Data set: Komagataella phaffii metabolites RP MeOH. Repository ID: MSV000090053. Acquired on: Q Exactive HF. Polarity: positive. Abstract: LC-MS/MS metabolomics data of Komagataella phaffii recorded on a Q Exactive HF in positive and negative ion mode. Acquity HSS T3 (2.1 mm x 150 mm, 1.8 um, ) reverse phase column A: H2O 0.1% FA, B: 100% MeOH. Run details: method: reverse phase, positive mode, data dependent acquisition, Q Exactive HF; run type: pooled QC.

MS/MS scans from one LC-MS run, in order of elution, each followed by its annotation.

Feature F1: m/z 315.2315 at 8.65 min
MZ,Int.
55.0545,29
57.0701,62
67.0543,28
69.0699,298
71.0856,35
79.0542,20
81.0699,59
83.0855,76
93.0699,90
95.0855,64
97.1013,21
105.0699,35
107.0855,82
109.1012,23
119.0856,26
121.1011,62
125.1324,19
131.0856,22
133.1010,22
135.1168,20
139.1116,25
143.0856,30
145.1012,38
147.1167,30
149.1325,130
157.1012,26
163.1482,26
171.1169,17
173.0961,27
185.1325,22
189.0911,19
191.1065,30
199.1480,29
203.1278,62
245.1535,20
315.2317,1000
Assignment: Composition C21H31O2+; not identified further. Confidence 1.00.
Peak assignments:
- 315.2317 C21H31O2+ precursor
- 245.1535 C16H21O2+
- 199.1480 C15H19+
- 191.1065 C12H15O2+
- 189.0911 C12H13O2+
- 185.1325 C14H17+
- 173.0961 C12H13O+
- 171.1169 C13H15+
- 163.1482 C12H19+
- 157.1012 C12H13+
- 149.1325 C11H17+
- 147.1167 C11H15+
- 145.1012 C11H13+
- 143.0856 C11H11+
- 139.1116 C9H15O+
- 135.1168 C10H15+
- 133.1010 C10H13+
- 131.0856 C10H11+
- 125.1324 C9H17+
- 121.1011 C9H13+
- 119.0856 C9H11+
- 109.1012 C8H13+
- 107.0855 C8H11+
- 105.0699 C8H9+
- 97.1013 C7H13+
- 95.0855 C7H11+
- 93.0699 C7H9+
- 83.0855 C6H11+
- 81.0699 C6H9+
- 79.0542 C6H7+
- 71.0856 C5H11+
- 69.0699 C5H9+
- 67.0543 C5H7+
- 57.0701 C4H9+
- 55.0545 C4H7+

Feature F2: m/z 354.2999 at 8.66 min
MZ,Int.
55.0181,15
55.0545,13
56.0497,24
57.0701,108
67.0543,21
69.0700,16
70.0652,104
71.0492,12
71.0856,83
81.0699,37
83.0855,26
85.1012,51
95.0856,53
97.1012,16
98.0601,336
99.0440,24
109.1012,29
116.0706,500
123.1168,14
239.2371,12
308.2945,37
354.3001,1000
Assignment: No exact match. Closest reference: GABA-C16:0, CCCCCCCCCCCCCCCC(=O)NCCCC(=O)O ([M+H]+ 342.3003), shifted by +12.0000 (+C). That gives C21H39NO3 ([M+H]+). The link is tentative.
Peak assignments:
- 354.3001 C21H40NO3+ precursor
- 116.0706 C5H10NO2+
- 109.1012 C8H13+
- 99.0440 C5H7O2+
- 98.0601 C5H8NO+
- 97.1012 C7H13+
- 95.0856 C7H11+
- 85.1012 C6H13+
- 83.0855 C6H11+
- 81.0699 C6H9+
- 71.0856 C5H11+
- 69.0700 C5H9+
- 67.0543 C5H7+
- 57.0701 C4H9+
- 55.0545 C4H7+

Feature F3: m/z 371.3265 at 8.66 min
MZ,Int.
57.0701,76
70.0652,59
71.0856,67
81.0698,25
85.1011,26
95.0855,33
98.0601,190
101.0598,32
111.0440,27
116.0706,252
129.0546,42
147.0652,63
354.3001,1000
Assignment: Composition C21H43N2O3+; not identified further. Confidence 0.99.
Peak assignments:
- 354.3001 C21H40NO3+
- 129.0546 C6H9O3+
- 116.0706 C5H10NO2+
- 98.0601 C5H8NO+
- 71.0856 C5H11+
- 70.0652 C4H8N+
- 57.0701 C4H9+

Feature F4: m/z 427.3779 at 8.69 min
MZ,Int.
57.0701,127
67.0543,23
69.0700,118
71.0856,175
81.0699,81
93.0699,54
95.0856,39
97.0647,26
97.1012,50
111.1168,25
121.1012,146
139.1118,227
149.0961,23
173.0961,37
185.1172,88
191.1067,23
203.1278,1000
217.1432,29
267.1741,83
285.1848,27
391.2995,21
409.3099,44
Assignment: Ion C26H51O4+, likely [M+H]+ of C26H50O4; structure open. Likely class: Fatty Acyls. Confidence 0.97.
Peak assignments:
- 203.1278 C10H19O4+
- 185.1172 C10H17O3+
- 139.1118 C9H15O+
- 121.1012 C9H13+
- 97.1012 C7H13+
- 93.0699 C7H9+
- 81.0699 C6H9+
- 71.0856 C5H11+
- 69.0700 C5H9+
- 57.0701 C4H9+
Candidates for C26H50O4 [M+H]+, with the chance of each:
- 0.11 bis (2ethylhexyl) sebacate, CCCCC(CC)COC(=O)CCCCCCCCC(=O)OCC(CC)CCCC
- 0.08 Dioctyl sebacate, CCCCCCCCOC(=O)CCCCCCCCC(=O)OCCCCCCCC
- 0.81 not listed

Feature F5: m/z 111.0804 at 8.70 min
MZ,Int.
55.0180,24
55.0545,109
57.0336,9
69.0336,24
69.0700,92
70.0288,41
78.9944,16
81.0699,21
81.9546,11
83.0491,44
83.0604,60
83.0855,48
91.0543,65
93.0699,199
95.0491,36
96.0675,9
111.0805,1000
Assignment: Composition C7H11O+; not identified further. Confidence 1.00.
Peak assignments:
- 111.0805 C7H11O+ precursor
- 95.0491 C6H7O+
- 93.0699 C7H9+
- 83.0855 C6H11+
- 83.0491 C5H7O+
- 81.0699 C6H9+
- 69.0700 C5H9+
- 69.0336 C4H5O+
- 57.0336 C3H5O+
- 55.0545 C4H7+
- 55.0180 C3H3O+

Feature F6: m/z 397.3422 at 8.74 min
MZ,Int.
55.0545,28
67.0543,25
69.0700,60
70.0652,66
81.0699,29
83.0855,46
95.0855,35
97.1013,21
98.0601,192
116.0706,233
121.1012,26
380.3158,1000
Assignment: Composition C23H45N2O3+; not identified further. Confidence 0.99.
Peak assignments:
- 380.3158 C23H42NO3+
- 116.0706 C5H10NO2+
- 98.0601 C5H8NO+
- 83.0855 C6H11+
- 70.0652 C4H8N+
- 69.0700 C5H9+

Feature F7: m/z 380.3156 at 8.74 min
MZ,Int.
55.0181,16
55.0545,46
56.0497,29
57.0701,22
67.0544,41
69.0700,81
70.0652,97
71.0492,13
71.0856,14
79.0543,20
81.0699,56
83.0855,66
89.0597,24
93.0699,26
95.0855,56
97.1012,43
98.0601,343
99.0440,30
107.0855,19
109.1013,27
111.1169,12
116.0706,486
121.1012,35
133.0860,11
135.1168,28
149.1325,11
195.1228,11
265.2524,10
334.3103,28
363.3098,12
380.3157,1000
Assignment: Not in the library, but it fragments like FA 18:1 amide of homoserine lactone offset by +14.0157 = +CH2. So [M+H]+ of C23H41NO3. The scaffold is a hypothesis. May be an in-source fragment of F6.
Peak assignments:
- 380.3157 C23H42NO3+ precursor
- 334.3103 C22H40NO+
- 265.2524 C18H33O+
- 149.1325 C11H17+
- 135.1168 C10H15+
- 121.1012 C9H13+
- 116.0706 C5H10NO2+
- 111.1169 C8H15+
- 109.1013 C8H13+
- 107.0855 C8H11+
- 99.0440 C5H7O2+
- 98.0601 C5H8NO+
- 97.1012 C7H13+
- 95.0855 C7H11+
- 93.0699 C7H9+
- 83.0855 C6H11+
- 81.0699 C6H9+
- 79.0543 C6H7+
- 71.0856 C5H11+
- 71.0492 C4H7O+
- 70.0652 C4H8N+
- 69.0700 C5H9+
- 67.0544 C5H7+
- 57.0701 C4H9+
- 56.0497 C3H6N+
- 55.0545 C4H7+

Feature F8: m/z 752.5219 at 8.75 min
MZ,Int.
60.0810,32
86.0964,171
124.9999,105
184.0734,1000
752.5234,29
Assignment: [M+H]+ of PC 34:5, C42H74NO8P (rule-based lipid annotation).
Peak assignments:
- 752.5234 C42H75NO8P+ precursor
- 184.0734 C5H15NO4P+
- 124.9999 C2H6O4P+
- 86.0964 C5H12N+

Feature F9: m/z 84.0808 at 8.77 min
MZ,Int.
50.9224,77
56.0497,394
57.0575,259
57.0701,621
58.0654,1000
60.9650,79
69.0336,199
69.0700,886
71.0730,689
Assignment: Composition C5H10N+; not identified further. Confidence 1.00.
Peak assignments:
- 58.0654 C3H8N+
- 57.0701 C4H9+
- 56.0497 C3H6N+

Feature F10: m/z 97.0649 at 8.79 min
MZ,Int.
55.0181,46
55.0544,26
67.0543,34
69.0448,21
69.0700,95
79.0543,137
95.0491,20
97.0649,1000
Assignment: Composition C6H9O+; not identified further. Likely class: Organooxygen compounds. Confidence 1.00.
Peak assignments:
- 97.0649 C6H9O+ precursor
- 79.0543 C6H7+
- 69.0700 C5H9+
- 67.0543 C5H7+
- 55.0544 C4H7+
- 55.0181 C3H3O+

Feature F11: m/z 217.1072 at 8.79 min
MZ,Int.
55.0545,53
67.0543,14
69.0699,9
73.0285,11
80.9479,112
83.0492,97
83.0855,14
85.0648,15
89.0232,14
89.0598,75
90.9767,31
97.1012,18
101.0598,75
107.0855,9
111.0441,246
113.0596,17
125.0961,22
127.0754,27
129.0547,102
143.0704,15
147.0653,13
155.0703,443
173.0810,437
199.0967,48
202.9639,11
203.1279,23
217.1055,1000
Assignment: No confident match or formula.

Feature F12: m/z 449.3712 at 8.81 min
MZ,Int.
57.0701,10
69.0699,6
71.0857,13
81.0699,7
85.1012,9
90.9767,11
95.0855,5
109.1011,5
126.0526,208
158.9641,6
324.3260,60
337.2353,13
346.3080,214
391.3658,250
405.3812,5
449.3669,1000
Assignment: Unassigned.

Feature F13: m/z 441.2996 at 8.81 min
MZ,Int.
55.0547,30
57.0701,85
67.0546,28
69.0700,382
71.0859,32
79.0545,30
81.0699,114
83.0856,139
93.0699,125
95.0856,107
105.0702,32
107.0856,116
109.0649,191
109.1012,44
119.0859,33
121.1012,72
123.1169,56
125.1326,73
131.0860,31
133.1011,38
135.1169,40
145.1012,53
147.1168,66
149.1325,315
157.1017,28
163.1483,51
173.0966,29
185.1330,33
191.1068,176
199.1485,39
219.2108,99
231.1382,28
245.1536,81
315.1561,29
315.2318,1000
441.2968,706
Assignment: Unknown.

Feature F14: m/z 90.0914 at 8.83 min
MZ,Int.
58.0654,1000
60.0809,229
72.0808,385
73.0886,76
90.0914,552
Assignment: Ion C4H12NO+, likely [M+H]+ of C4H11NO; structure open. Confidence 0.97.
Peak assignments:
- 90.0914 C4H12NO+ precursor
- 72.0808 C4H10N+
- 60.0809 C3H10N+
- 58.0654 C3H8N+
Candidates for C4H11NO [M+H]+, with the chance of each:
- 0.23 Diethylhydroxylamine, CCN(O)CC
- 0.77 not listed

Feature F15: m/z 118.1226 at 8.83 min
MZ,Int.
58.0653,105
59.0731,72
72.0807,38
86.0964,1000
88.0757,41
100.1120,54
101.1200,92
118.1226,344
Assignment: Composition C6H16NO+; not identified further. Confidence 1.00.
Peak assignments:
- 118.1226 C6H16NO+ precursor
- 100.1120 C6H14N+
- 88.0757 C4H10NO+
- 86.0964 C5H12N+
- 58.0653 C3H8N+

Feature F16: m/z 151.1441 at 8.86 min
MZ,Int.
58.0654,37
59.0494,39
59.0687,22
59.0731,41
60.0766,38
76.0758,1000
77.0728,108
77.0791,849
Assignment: Composition C6H19N2O2+; not identified further. Likely class: Organonitrogen compounds. Confidence 0.95.
Peak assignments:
- 76.0758 C3H10NO+

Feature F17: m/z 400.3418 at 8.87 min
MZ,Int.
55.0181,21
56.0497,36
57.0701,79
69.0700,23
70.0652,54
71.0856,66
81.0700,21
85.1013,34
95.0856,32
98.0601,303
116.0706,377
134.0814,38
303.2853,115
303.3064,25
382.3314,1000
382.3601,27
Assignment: Composition C23H46NO4+; not identified further. Confidence 1.00.
Peak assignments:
- 382.3314 C23H44NO3+
- 116.0706 C5H10NO2+
- 98.0601 C5H8NO+
- 71.0856 C5H11+
- 70.0652 C4H8N+
- 57.0701 C4H9+

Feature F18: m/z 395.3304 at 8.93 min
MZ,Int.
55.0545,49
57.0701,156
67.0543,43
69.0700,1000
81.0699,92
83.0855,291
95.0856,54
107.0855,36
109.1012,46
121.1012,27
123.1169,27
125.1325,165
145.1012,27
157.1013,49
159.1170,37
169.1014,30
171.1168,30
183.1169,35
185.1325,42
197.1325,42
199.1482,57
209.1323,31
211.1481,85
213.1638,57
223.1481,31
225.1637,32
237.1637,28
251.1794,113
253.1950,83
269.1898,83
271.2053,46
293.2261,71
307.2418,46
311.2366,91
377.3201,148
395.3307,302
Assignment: Ion C28H43O+, likely [M+H]+ of C28H42O; structure open. Likely class: Steroids and steroid derivatives. Confidence 0.77.
Peak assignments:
- 395.3307 C28H43O+ precursor
- 377.3201 C28H41+
- 311.2366 C22H31O+
- 307.2418 C23H31+
- 293.2261 C22H29+
- 271.2053 C19H27O+
- 269.1898 C19H25O+
- 253.1950 C19H25+
- 251.1794 C19H23+
- 213.1638 C16H21+
- 211.1481 C16H19+
- 199.1482 C15H19+
- 197.1325 C15H17+
- 185.1325 C14H17+
- 157.1013 C12H13+
- 125.1325 C9H17+
- 109.1012 C8H13+
- 95.0856 C7H11+
- 83.0855 C6H11+
- 81.0699 C6H9+
- 69.0700 C5H9+
- 67.0543 C5H7+
- 57.0701 C4H9+
- 55.0545 C4H7+
Candidates, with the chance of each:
- 0.27 CC(C)C(C)C=CC(C)C1CC=C2C3=C(CCC21C)C1(C)CCC(O)CC1=CC3 as [M+H]+
- 0.14 Cerevisterol, CC(C)C(C)C=CC(C)C1CCC2C3=CC(O)C4(O)CC(O)CCC4(C)C3CCC21C as [M+H-2H2O]+
- 0.59 not listed
